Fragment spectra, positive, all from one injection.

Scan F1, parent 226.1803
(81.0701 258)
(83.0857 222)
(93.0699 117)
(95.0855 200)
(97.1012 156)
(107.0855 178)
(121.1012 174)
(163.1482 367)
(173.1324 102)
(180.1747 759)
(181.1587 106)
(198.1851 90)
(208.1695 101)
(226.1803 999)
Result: Level 3: related to the [M+H-H2O]+ ion of Brassylic acid, O=C(O)CCCCCCCCCCCC(=O)O, with +HN -O (-0.9840 Da). Ion formula C13H24NO2+. Suggests O replaced by NH (such as acid to amide). Treat the relationship as a lead only. tR 223 s.
Peak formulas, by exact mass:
- 226.1803: C13H24NO2+ (precursor)
- 208.1695: C13H22NO+ (loss of H2O)
- 181.1587: C12H21O+ (loss of CH3NO)
- 180.1747: C12H22N+ (loss of CH2O2)
- 173.1324: C13H17+ (loss of 2 H2O + NH3)
- 163.1482: C12H19+ (loss of CH5NO2)
- 121.1012: C9H13+
- 107.0855: C8H11+
- 97.1012: C7H13+
- 95.0855: C7H11+
- 93.0699: C7H9+
- 83.0857: C6H11+
- 81.0701: C6H9+

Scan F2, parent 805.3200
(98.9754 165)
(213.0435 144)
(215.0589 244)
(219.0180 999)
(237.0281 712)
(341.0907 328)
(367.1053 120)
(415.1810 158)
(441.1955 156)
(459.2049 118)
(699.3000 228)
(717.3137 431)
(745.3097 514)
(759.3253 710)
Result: No annotation. tR 223 s.

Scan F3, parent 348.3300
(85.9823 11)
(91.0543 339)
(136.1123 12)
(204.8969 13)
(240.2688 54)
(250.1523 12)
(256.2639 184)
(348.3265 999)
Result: Not annotated. tR 292 s.

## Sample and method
Source: Cucumis melo
MS platform: Q Exactive
Sample: time: 5 days; material: root, end section
Title: bacterized roots
Accession: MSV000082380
